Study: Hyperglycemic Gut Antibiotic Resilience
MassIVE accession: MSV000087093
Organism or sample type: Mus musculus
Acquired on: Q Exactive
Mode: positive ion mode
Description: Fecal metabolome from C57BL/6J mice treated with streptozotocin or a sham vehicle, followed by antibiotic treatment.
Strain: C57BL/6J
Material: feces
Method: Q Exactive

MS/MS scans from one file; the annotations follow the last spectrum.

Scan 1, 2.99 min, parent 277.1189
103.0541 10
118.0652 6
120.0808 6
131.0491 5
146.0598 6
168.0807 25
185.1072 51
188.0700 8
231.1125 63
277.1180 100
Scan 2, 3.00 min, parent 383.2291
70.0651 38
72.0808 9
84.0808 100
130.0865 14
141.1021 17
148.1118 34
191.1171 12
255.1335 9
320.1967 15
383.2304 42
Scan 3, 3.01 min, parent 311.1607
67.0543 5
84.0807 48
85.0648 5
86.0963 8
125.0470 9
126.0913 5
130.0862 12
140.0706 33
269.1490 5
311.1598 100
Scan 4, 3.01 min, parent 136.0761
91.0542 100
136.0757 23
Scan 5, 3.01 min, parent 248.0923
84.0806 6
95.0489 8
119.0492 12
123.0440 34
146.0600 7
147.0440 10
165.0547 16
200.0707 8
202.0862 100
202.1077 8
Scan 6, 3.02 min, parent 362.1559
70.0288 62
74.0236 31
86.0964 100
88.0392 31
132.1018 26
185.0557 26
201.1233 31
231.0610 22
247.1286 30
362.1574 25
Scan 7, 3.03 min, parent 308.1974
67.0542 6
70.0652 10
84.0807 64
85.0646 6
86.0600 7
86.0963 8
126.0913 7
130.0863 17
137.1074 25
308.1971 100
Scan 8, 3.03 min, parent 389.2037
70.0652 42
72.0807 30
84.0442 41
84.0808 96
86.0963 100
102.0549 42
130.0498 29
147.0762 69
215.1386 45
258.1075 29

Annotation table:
1 (277.1189): Ion C14H17N2O4+, likely [M+H]+ of C14H16N2O4; structure open. Class: Carboxylic acids and derivatives. Estimated probability 0.95.
Chance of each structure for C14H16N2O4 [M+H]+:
- N#CCCC(NC(Cc1ccccc1)C(=O)O)C(=O)O (in silico), p=9%
- 2-(1-carboxyethylamino)-3-(1H-indol-3-yl)propanoic acid, CC(NC(Cc1c[nH]c2ccccc12)C(=O)O)C(=O)O, p=4%
- not listed, p=87%
Peak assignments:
- 103.0541 = C8H7+
- 118.0652 = C8H8N+
- 120.0808 = C8H10N+
- 131.0491 = C9H7O+
- 146.0598 = C9H8NO+
- 168.0807 = C12H10N+
- 185.1072 = C12H13N2+
- 188.0700 = C11H10NO2+
- 231.1125 = C13H15N2O2+
- 277.1180 = C14H17N2O4+ (precursor)
2 (383.2291): Tentative composition C18H31N4O5+.
Peak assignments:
- 70.0651 = C4H8N+
- 72.0808 = C4H10N+
- 84.0808 = C5H10N+
- 130.0865 = C6H12NO2+
- 141.1021 = C7H13N2O+
- 148.1118 = C10H14N+
- 191.1171 = C11H15N2O+
- 255.1335 = C12H19N2O4+
- 320.1967 = C17H26N3O3+
- 383.2304 = C18H31N4O5+ (precursor)
3 (311.1607): Ion C15H23N2O5+, likely [M+H]+ of C15H22N2O5; structure open.
Chance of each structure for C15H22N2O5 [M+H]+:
- COc1cn(CCCCC(NC(C)=O)C(=O)O)c(C)cc1=O (in silico), p=7%
- CCc1c(O)c(=O)ccn1CCCCC(NC(C)=O)C(=O)O (in silico), p=3%
- not listed, p=90%
Peak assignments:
- 67.0543 = C5H7+
- 84.0807 = C5H10N+
- 85.0648 = C5H9O+
- 86.0963 = C5H12N+
- 125.0470 = C6H7NO2+•
- 126.0913 = C7H12NO+
- 130.0862 = C6H12NO2+
- 140.0706 = C7H10NO2+
- 269.1490 = C13H21N2O4+
- 311.1598 = C15H23N2O5+ (precursor)
4 (136.0761): The ion is C8H10NO+.
Peak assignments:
- 91.0542 = C7H7+
- 136.0757 = C8H10NO+ (precursor)
5 (248.0923): Ion C13H14NO4+, likely [M+H]+ of C13H13NO4; structure open. Estimated probability 0.93.
Chance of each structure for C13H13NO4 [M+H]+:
- 2-(but-2-ynoylamino)-3-(4-hydroxyphenyl)propanoic acid, CC#CC(=O)NC(Cc1ccc(O)cc1)C(=O)O, p=30%
- not listed, p=70%
Peak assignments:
- 84.0806 = C5H10N+
- 95.0489 = C6H7O+
- 119.0492 = C8H7O+
- 123.0440 = C7H7O2+
- 146.0600 = C9H8NO+
- 147.0440 = C9H7O2+
- 165.0547 = C9H9O3+
- 200.0707 = C12H10NO2+
- 202.0862 = C12H12NO2+
6 (362.1559): Ion C14H24N3O8+, likely [M+H]+ of C14H23N3O8; structure open. Class: Peptidomimetics. Estimated probability 1.00.
Chance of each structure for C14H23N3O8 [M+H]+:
- Asp-Asp-Ile, CCC(C)C(NC(=O)C(CC(=O)O)NC(=O)C(N)CC(=O)O)C(=O)O, p=12%
- Asp-Asp-Leu, CC(C)CC(NC(=O)C(CC(=O)O)NC(=O)C(N)CC(=O)O)C(=O)O, p=11%
- not listed, p=77%
Peak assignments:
- 70.0288 = C3H4NO+
- 74.0236 = C2H4NO2+
- 86.0964 = C5H12N+
- 88.0392 = C3H6NO2+
- 132.1018 = C6H14NO2+
- 185.0557 = C7H9N2O4+
- 201.1233 = C9H17N2O3+
- 231.0610 = C8H11N2O6+
- 247.1286 = C10H19N2O5+
- 362.1574 = C14H24N3O8+ (precursor)
7 (308.1974): The ion is C16H26N3O3+.
Chance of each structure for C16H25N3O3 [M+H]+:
- CC(=O)NC(CCCCn1c(C)nc2c1CCCC2)C(=O)O (in silico), p=9%
- CC(=O)NC(CCCCn1ccnc1C1CCCC1)C(=O)O (in silico), p=4%
- not listed, p=87%
Peak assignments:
- 67.0542 = C5H7+
- 70.0652 = C4H8N+
- 84.0807 = C5H10N+
- 85.0646 = C5H9O+
- 86.0600 = C4H8NO+
- 86.0963 = C5H12N+
- 126.0913 = C7H12NO+
- 130.0863 = C6H12NO2+
- 137.1074 = C8H13N2+
- 308.1971 = C16H26N3O3+ (precursor)
8 (389.2037): Ion C16H29N4O7+, likely [M+H]+ of C16H28N4O7; structure open. Estimated probability 0.95.
Chance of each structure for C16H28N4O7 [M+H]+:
- Ile-Glu-Gln, CCC(C)C(N)C(=O)NC(CCC(=O)O)C(=O)NC(CCC(N)=O)C(=O)O, p=7%
- Leu-Glu-Gln, CC(C)CC(N)C(=O)NC(CCC(=O)O)C(=O)NC(CCC(N)=O)C(=O)O, p=5%
- not listed, p=88%
Peak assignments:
- 70.0652 = C4H8N+
- 72.0807 = C4H10N+
- 84.0442 = C4H6NO+
- 84.0808 = C5H10N+
- 86.0963 = C5H12N+
- 102.0549 = C4H8NO2+
- 130.0498 = C5H8NO3+
- 147.0762 = C5H11N2O3+
- 215.1386 = C10H19N2O3+
- 258.1075 = C10H16N3O5+
